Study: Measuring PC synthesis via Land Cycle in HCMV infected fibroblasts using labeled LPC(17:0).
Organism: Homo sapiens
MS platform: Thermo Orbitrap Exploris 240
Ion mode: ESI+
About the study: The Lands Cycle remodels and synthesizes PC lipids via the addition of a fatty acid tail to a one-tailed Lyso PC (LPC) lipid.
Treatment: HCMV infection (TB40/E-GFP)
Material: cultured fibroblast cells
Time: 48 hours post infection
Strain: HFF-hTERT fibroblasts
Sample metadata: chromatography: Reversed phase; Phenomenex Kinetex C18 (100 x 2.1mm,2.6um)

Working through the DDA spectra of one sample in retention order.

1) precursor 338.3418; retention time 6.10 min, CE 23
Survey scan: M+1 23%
strong (>30%): 338.3418 [precursor]
medium (5-30%): 321.3153 [C22H41O+ loss of NH3] 303.3048 [C22H39+ loss of H2O + NH3]
weak (<5%): 97.1011 [C7H13+] 111.1168 [C8H15+] 83.0855 [C6H11+] 95.0855 [C7H11+] 114.0913 [C6H12NO+] 149.1326 [C11H17+] 128.1069 [C7H14NO+] 135.1168 [C10H15+] 81.0699 [C6H9+] 109.1012 [C8H13+] 240.2319 [C15H30NO+ loss of C7H14] 254.2477 [C16H32NO+ loss of C6H12] 57.0699 [C4H9+] 125.1324 [C9H17+] 142.1226 [C8H16NO+] 156.1384 [C9H18NO+] 170.1538 [C10H20NO+] 123.1169 [C9H15+] 212.2006 [C13H26NO+] 198.1853 [C12H24NO+] 163.1483 [C12H19+] 71.0855 [C5H11+] 226.2168 [C14H28NO+] 184.1694 [C11H22NO+] 177.1639 [C13H21+]
ID: C22H44NO+; most likely C22H43NO as [M+H]+. No structure assigned. Class: Fatty Acyls. Confidence 1.00.

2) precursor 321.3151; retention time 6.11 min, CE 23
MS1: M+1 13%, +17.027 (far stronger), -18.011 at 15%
strong (>30%): 321.3150 [precursor]
medium (5-30%): 303.3047 [C22H39+ loss of H2O] 97.1013 [C7H13+] 83.0855 [C6H11+]
weak (<5%): 81.0698 [C6H9+] 109.1011 [C8H13+] 135.1165 [C10H15+] 95.0855 [C7H11+] 149.1327 [C11H17+] 165.1638 [C12H21+] 123.1168 [C9H15+] 121.1013 [C9H13+] 69.0698 [C5H9+] 71.0856 [C5H11+] 278.0250 111.1168 [C8H15+] 200.1132 275.7094 74.9348 85.9312
ID: Composition C22H41O+; not identified further. Class: Fatty Acyls. Confidence 1.00.

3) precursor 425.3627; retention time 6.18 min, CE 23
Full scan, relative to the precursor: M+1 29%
strong (>30%): 425.3623 [precursor]
medium (5-30%): 155.1431 [C10H19O+] 81.0698 [C6H9+] 127.1118 [C8H15O+]
weak (<5%): 57.0699 [C4H9+] 183.1748 [C12H23O+] 109.1011 [C8H13+] 95.0855 [C7H11+] 99.0799 [C6H11O+] 85.1015 [C6H13+] 141.8949 55.9827 346.0431 154.1792 336.0547
ID: Composition C26H49O4+; not identified further. Confidence 1.00.

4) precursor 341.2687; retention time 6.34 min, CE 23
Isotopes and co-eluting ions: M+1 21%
strong (>30%): 341.2686 [precursor]
medium (5-30%): 99.0804 [C6H11O+] 127.1117 [C8H15O+] 71.0855 [C5H11+] 57.0698 [C4H9+] 81.0699 [C6H9+]
weak (<5%): 173.0962 [C12H13O+] 109.1011 [C8H13+] 145.1225 [C8H17O2+] 197.1543 [C12H21O2+] 333.2414 295.7633 60.9338
ID: Composition C20H37O4+; not identified further. Confidence 0.98.

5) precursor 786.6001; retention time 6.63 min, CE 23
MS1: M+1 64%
strong (>30%): 184.0732 [C5H15NO4P+]
medium (5-30%): 786.6033 [precursor] 714.4500 375.7104 704.5065 217.1966 167.1639 121.9436 260.3007
ID: Lipid: PC 36:2 (C44H84NO8P, [M+H]+).

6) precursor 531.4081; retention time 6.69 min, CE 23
strong (>30%): 105.0003 [C3H5O2S+] 345.2093 [C18H33O4S+]
medium (5-30%): 71.0855 [C5H11+] 85.1010 [C6H13+] 123.0109 [C3H7O3S+] 57.0699 [C4H9+] 73.0284 [C3H5O2+] 111.1165 [C8H15+] 531.4087 [precursor] 198.0954 398.7292 68.9535 273.1869
ID: Composition C30H59O5S+; not identified further. Class: Carboxylic acids and derivatives. Confidence 1.00.

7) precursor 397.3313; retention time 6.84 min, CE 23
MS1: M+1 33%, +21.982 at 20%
strong (>30%): 397.3311 [precursor]
medium (5-30%): 127.1117 [C8H15O+] 155.1430 [C10H19O+] 57.0699 [C4H9+] 81.0698 [C6H9+]
weak (<5%): 71.0855 [C5H11+] 109.1011 [C8H13+] 95.0854 [C7H11+] 99.0807 [C6H11O+] 85.1011 [C6H13+] 137.1323 [C10H17+] 67.0542 [C5H7+] 79.0541 [C6H7+] 83.0854 [C6H11+] 225.1849 [C14H25O2+] 96.9000 229.8220 368.2702
ID: Composition C24H45O4+; not identified further. Class: Fatty Acyls. Possibly formed in the source. Confidence 0.99.

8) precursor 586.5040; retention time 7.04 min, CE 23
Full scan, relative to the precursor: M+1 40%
strong (>30%): 425.3623 [C26H49O4+] 397.3307 [C24H45O4+] 369.2998 [C22H41O4+]
medium (5-30%): 453.3941 [C28H53O4+] 202.0656 89.0598 465.8634
weak (<5%): 164.1510 122.1314 262.2827 397.6668
ID: C34H68NO6+; most likely C34H64O6 as [M+NH4]+. No structure assigned. Class: Glycerolipids. Confidence 0.99.

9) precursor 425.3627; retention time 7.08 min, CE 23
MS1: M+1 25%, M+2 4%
strong (>30%): 425.3624 [precursor]
medium (5-30%): 155.1432 [C10H19O+] 127.1114 [C8H15O+] 81.0698 [C6H9+] 57.0699 [C4H9+]
weak (<5%): 95.0855 [C7H11+] 183.1740 [C12H23O+] 71.0854 [C5H11+] 99.0802 [C6H11O+] 109.1014 [C8H13+] 85.1013 [C6H13+] 309.2115 328.8952 225.0762
ID: Composition C26H49O4+; not identified further. Possibly formed in the source. Confidence 1.00.

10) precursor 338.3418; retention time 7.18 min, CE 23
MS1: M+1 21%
strong (>30%): 338.3416 [precursor]
medium (5-30%): 321.3150 [C22H41O+ loss of NH3] 303.3049 [C22H39+ loss of H2O + NH3]
weak (<5%): 139.1120 [C9H15O+] 83.0853 [C6H11+] 170.1539 [C10H20NO+] 123.1165 [C9H15+] 57.0699 [C4H9+] 254.2471 [C16H32NO+ loss of C6H12] 119.9553 264.7211 141.8644 319.0898 279.3305 97.0882 289.3178
ID: Composition C22H44NO+; not identified further. Confidence 0.91.

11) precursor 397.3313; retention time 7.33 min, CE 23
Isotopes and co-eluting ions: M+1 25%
strong (>30%): 397.3309 [precursor]
medium (5-30%): 127.1117 [C8H15O+] 155.1430 [C10H19O+] 81.0699 [C6H9+] 57.0699 [C4H9+]
weak (<5%): 71.0855 [C5H11+] 95.0855 [C7H11+] 99.0803 [C6H11O+] 109.1011 [C8H13+] 85.1012 [C6H13+] 137.1324 [C10H17+] 67.0542 [C5H7+] 225.1850 [C14H25O2+] 253.2158 [C16H29O2+] 83.0854 [C6H11+]
ID: Composition C24H45O4+; not identified further. Class: Fatty Acyls. Possibly formed in the source. Confidence 0.99.

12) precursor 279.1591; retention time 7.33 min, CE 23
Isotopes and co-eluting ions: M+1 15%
strong (>30%): 149.0233 [C8H5O3+]
medium (5-30%): 109.8978 224.0950 60.0632
ID: Composition C16H23O4+; not identified further. Class: Benzene and substituted derivatives. Confidence 1.00.
Ranked candidates for C16H22O4 [M+H]+: Dibutyl phthalate, CCCCOC(=O)c1ccccc1C(=O)OCCCC: 0.26 | Diisobutyl phthalate, CC(C)COC(=O)c1ccccc1C(=O)OCC(C)C: 0.04 | Octyl hydrogen phthalate, CCCCCCCCOC(=O)c1ccccc1C(=O)O: 0.04 | not listed: 0.66

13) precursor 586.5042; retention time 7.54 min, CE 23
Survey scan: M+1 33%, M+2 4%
strong (>30%): 397.3315 [C24H45O4+] 425.3616 [C26H49O4+]
medium (5-30%): 89.0596 530.3741 133.0858 177.1121 554.1263 369.3010 475.0487 270.8646 104.0148 76.0333 532.2414
ID: Tentative composition C34H68NO6+.

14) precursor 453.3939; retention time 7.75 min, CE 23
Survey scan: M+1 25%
strong (>30%): 453.3935 [precursor]
medium (5-30%): 81.0698 [C6H9+] 155.1430 [C10H19O+]
weak (<5%): 183.1744 [C12H23O+] 95.0855 [C7H11+] 71.0855 [C5H11+] 127.1115 [C8H15O+] 57.0699 [C4H9+] 85.1010 [C6H13+] 109.1009 [C8H13+] 270.1574 102.9854 71.0186 99.0802 [C6H11O+] 99.9268 191.9446
ID: Composition C28H53O4+; not identified further. Confidence 0.94.

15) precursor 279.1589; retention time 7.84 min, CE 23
strong (>30%): 149.0235 [C8H5O3+]
medium (5-30%): 167.0334 [C8H7O4+] 119.0597 151.9526 199.0949 189.9581 150.1695
ID: C16H23O4+; most likely C16H22O4 as [M+H]+. No structure assigned. Class: Benzene and substituted derivatives. Confidence 0.95.
Ranked candidates for C16H22O4 [M+H]+: Diisobutyl phthalate, CC(C)COC(=O)c1ccccc1C(=O)OCC(C)C: 0.15 | Octyl hydrogen phthalate, CCCCCCCCOC(=O)c1ccccc1C(=O)O: 0.05 | Dibutyl phthalate, CCCCOC(=O)c1ccccc1C(=O)OCCCC: 0.04 | not listed: 0.76

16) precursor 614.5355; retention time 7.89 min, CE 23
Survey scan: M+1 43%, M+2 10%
strong (>30%): 425.3631 [C26H49O4+] 453.3942 [C28H53O4+] 397.3311 [C24H45O4+]
medium (5-30%): 369.2995 [C22H41O4+] 202.0890 481.4263 [C30H57O4+] 357.0682 415.2540 480.2277 516.1179 83.0717 87.0442 [C4H7O2+]
ID: C36H72NO6+; most likely C36H68O6 as [M+NH4]+. No structure assigned. Class: Glycerolipids. Confidence 0.97.

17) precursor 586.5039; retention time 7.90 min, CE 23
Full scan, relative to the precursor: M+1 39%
strong (>30%): 397.3310 [C24H45O4+] 425.3626 [C26H49O4+]
medium (5-30%): 369.3000 [C22H41O4+]
weak (<5%): 299.9714 127.1116 214.9746 431.3157 250.7991
ID: C34H68NO6+; most likely C34H64O6 as [M+NH4]+. No structure assigned. Class: Glycerolipids. Confidence 1.00.

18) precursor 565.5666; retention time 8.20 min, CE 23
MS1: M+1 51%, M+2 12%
strong (>30%): 565.5662 [precursor] 299.3057 [C18H39N2O+] 327.3369 [C20H43N2O+] 309.3263 [C20H41N2+] 281.2951 [C18H37N2+]
medium (5-30%): 310.3102 [C20H40NO+] 282.2789 [C18H36NO+] 547.5557 [C36H71N2O+ loss of H2O]
weak (<5%): 202.0656 513.1072 391.1539 126.8384 139.1243 179.2269
ID: Composition C36H73N2O2+; not identified further. Confidence 1.00.

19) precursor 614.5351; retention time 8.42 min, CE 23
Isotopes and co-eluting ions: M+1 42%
strong (>30%): 425.3624 [C26H49O4+] 453.3937 [C28H53O4+] 397.3309 [C24H45O4+]
medium (5-30%): 369.2997 [C22H41O4+] 155.1428 [C10H19O+]
weak (<5%): 481.4255 [C30H57O4+] 235.8559 407.8497
ID: C36H72NO6+; most likely C36H68O6 as [M+NH4]+. No structure assigned. Class: Glycerolipids. Confidence 0.99.

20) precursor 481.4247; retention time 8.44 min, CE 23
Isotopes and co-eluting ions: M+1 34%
strong (>30%): 481.4247 [precursor]
medium (5-30%): 81.0699 [C6H9+]
weak (<5%): 155.1432 [C10H19O+] 95.0853 [C7H11+] 183.1745 [C12H23O+] 57.0698 [C4H9+] 71.0854 [C5H11+] 109.1010 [C8H13+] 99.0803 [C6H11O+] 85.1012 [C6H13+] 211.2055 [C14H27O+] 127.1115 [C8H15O+] 123.1167 [C9H15+] 137.1322 [C10H17+] 97.1012 [C7H13+] 79.0542 [C6H7+] 169.9374 239.2376 [C16H31O+] 427.9732 89.1098 146.8793 60.0682 369.2291 110.0478 70.9601
ID: Composition C30H57O4+; not identified further. Class: Glycerolipids. Confidence 0.99.
